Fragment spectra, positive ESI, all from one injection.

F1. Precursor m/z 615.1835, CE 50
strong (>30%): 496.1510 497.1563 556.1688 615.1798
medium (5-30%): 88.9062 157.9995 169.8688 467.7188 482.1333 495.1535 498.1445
No annotation. Elutes at 176 s.

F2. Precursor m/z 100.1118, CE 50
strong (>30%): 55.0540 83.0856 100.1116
Ion formula C6H14N+; adduct and structure open. (p = 1.00). Elutes at 171 s.
Peak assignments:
55.0540: C4H7+ (loss of C2H7N)
83.0856: C6H11+ (loss of NH3)
100.1116: C6H14N+ (precursor)

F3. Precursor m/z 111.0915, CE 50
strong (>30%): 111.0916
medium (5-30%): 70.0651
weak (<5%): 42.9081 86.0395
Ion formula C6H11N2+; adduct and structure open. (p = 0.99). Elutes at 177 s.
Peak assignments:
70.0651: C4H8N+ (loss of C2H3N)
111.0916: C6H11N2+ (precursor)

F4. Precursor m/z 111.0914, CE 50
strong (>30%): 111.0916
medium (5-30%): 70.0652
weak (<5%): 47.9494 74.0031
Ion formula C6H11N2+; adduct and structure open. (p = 0.99). Elutes at 172 s.
Peak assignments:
70.0652: C4H8N+ (loss of C2H3N)
111.0916: C6H11N2+ (precursor)

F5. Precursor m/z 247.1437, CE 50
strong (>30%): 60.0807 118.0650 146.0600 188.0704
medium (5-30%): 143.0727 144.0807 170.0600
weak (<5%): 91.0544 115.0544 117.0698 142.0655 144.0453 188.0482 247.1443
Neutral formula C14H18N2O2 ([M+H]+); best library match Hypaphorine, SMILES C[N+](C)(C)C(Cc1c[nH]c2ccccc12)C(=O)[O-]. Class: Carboxylic acids and derivatives. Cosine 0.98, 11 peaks. Elutes at 174 s.
Peak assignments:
60.0807: C3H10N+ protonated trimethylamine
91.0544: C7H7+
115.0544: C9H7+
117.0698: C9H9+
118.0650: C8H8N+ from *c1c[nH]c2ccccc12
142.0655: C10H8N+
144.0807: C10H10N+
146.0600: C9H8NO+
170.0600: C11H8NO+ (loss of C3H11NO)
188.0704: C11H10NO2+ (loss of C3H9N)
247.1443: C14H19N2O2+ (precursor)

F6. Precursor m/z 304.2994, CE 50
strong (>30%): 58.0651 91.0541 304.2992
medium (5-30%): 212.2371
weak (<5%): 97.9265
[M]+ of C21H38N: Benzododecinium, CCCCCCCCCCCC[N+](C)(C)Cc1ccccc1, or an isomer much like it. Likely class: Benzene and substituted derivatives. (p = 0.97). Elutes at 175 s.
Structure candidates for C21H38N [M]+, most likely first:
0.97 Benzododecinium, CCCCCCCCCCCC[N+](C)(C)Cc1ccccc1
0.03 not listed
Peak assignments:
58.0651: C3H8N+
91.0541: C7H7+
212.2371: C14H30N+ (loss of C7H8)
304.2992: C21H38N+ (precursor)

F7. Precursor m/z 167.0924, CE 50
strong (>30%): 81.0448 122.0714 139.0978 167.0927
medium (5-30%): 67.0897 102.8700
C7H11N4O+; most likely C7H10N4O as [M+H]+. No structure assigned. (p = 0.92). Elutes at 172 s.
Structure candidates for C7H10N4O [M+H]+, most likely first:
0.37 4-amino-5-formamidomethyl-2-methylpyrimidine, Cc1ncc(CNC=O)c(N)n1
0.09 3-methyl-7,8-dihydro-4H-imidazo[4,5-d][1,3]diazepin-8-ol, Cn1cnc2c1NC=NCC2O
0.07 Cc1cnc(CNC=O)nc1N (in silico)
0.47 not listed
Peak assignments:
81.0448: C4H5N2+ (loss of C3H6N2O)
122.0714: C6H8N3+ (loss of CH3NO)
139.0978: C6H11N4+ (loss of CO)
167.0927: C7H11N4O+ (precursor)

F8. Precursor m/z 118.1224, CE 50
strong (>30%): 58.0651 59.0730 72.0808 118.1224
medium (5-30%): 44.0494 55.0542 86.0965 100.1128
Ion formula C6H16NO+; adduct and structure open. Likely class: Organonitrogen compounds. (p = 1.00). Elutes at 174 s.
Structure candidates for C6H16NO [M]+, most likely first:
0.10 2-methylcholine, CC(O)C[N+](C)(C)C
0.90 not listed
Peak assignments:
44.0494: C2H6N+ (loss of C4H10O)
55.0542: C4H7+ (loss of C2H9NO)
58.0651: C3H8N+ (loss of C3H8O)
72.0808: C4H10N+ (loss of C2H6O)
86.0965: C5H12N+ (loss of CH4O)
100.1128: C6H14N+ (loss of H2O)
118.1224: C6H16NO+ (precursor)

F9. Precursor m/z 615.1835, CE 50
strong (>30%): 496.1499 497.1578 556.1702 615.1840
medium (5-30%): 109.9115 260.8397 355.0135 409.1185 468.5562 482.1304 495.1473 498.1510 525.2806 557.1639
No annotation. Elutes at 170 s.

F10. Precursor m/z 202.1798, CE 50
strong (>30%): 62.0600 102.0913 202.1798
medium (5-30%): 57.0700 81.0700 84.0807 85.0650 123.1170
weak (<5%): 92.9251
Neutral formula C11H23NO2 ([M+H]+); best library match 4-Hydroxy-1-(2-hydroxyethyl)-2,2,6,6-tetramethylpiperidine, SMILES CC1(C)CC(O)CC(C)(C)N1CCO. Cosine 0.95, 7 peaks. Elutes at 175 s.
Peak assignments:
57.0700: C4H9+
62.0600: C2H8NO+
81.0700: C6H9+
84.0807: C5H10N+ tetrahydropyridinium (piperidine type)
85.0650: C5H9O+
102.0913: C5H12NO+
123.1170: C9H15+ (loss of C2H9NO2)
202.1798: C11H24NO2+ (precursor)

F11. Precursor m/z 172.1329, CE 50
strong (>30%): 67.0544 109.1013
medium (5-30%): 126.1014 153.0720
Ion formula C9H18NO2+; adduct and structure open. Likely class: Carboxylic acids and derivatives. (p = 1.00). Elutes at 173 s.
Peak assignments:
67.0544: C5H7+
109.1013: C8H13+ (loss of CH5NO2)

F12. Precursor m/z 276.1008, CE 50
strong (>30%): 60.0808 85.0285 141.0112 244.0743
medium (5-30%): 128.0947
Tentative composition C10H18N3O4S+. (p = 0.74). Elutes at 175 s.
Peak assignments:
60.0808: C3H10N+
85.0285: C4H5O2+
141.0112: C5H5N2OS+
244.0743: C9H14N3O3S+ (loss of CH4O)

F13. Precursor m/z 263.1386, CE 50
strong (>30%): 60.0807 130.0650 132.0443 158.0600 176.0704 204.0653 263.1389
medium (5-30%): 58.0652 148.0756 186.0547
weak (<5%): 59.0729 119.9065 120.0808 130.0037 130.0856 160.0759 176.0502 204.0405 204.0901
Ion formula C14H19N2O3+; adduct and structure open. (p = 1.00). Elutes at 176 s.
Peak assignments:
58.0652: C3H8N+
60.0807: C3H10N+
130.0650: C9H8N+
132.0443: C8H6NO+
148.0756: C9H10NO+
158.0600: C10H8NO+
176.0704: C10H10NO2+ (loss of C4H9NO)
186.0547: C11H8NO2+ (loss of C3H11NO)
204.0653: C11H10NO3+ (loss of C3H9N)
263.1389: C14H19N2O3+ (precursor)

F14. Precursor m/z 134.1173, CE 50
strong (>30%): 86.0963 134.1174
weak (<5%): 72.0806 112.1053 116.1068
Ion formula C6H16NO2+; adduct and structure open. Likely class: Organonitrogen compounds. (p = 1.00). Elutes at 171 s.
Peak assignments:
86.0963: C5H12N+ (loss of CH4O2)
134.1174: C6H16NO2+ (precursor)

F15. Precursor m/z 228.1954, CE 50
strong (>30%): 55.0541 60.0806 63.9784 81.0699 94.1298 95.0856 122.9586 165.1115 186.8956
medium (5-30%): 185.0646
Ion formula C13H26NO2+; adduct and structure open. (p = 1.00). Elutes at 172 s.
Peak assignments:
55.0541: C4H7+
81.0699: C6H9+
95.0856: C7H11+

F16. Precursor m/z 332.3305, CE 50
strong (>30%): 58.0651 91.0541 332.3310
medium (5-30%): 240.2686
[M]+ of C23H42N: Benzyl-dimethyl-tetradecylammonium, CCCCCCCCCCCCCC[N+](C)(C)Cc1ccccc1, or an isomer much like it. Likely class: Benzene and substituted derivatives. (p = 0.97). Elutes at 173 s.
Structure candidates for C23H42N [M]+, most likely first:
0.97 Benzyl-dimethyl-tetradecylammonium, CCCCCCCCCCCCCC[N+](C)(C)Cc1ccccc1
0.03 not listed
Peak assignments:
58.0651: C3H8N+
91.0541: C7H7+
240.2686: C16H34N+ (loss of C7H8)
332.3310: C23H42N+ (precursor)

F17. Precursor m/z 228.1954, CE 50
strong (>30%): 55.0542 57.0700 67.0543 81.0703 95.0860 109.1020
Ion formula C13H26NO2+; adduct and structure open. (p = 1.00). Elutes at 177 s.
Peak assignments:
55.0542: C4H7+
57.0700: C4H9+
67.0543: C5H7+
81.0703: C6H9+
95.0860: C7H11+
109.1020: C8H13+

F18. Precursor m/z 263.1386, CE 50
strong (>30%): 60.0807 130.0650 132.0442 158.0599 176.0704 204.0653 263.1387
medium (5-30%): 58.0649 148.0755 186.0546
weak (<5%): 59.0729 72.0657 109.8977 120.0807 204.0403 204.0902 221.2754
Ion formula C14H19N2O3+; adduct and structure open. (p = 1.00). Elutes at 171 s.
Peak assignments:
58.0649: C3H8N+
60.0807: C3H10N+
120.0807: C8H10N+
130.0650: C9H8N+
132.0442: C8H6NO+
148.0755: C9H10NO+
158.0599: C10H8NO+
176.0704: C10H10NO2+ (loss of C4H9NO)
186.0546: C11H8NO2+ (loss of C3H11NO)
204.0653: C11H10NO3+ (loss of C3H9N)
263.1387: C14H19N2O3+ (precursor)

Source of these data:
Organism or sample type: Homo sapiens (uninfected)
Acquired on: Thermo Orbitrap Exploris 240
Treatment: vehicle (DMSO)
Material: red blood cells
Health: uninfected
Time: 8 h
Sample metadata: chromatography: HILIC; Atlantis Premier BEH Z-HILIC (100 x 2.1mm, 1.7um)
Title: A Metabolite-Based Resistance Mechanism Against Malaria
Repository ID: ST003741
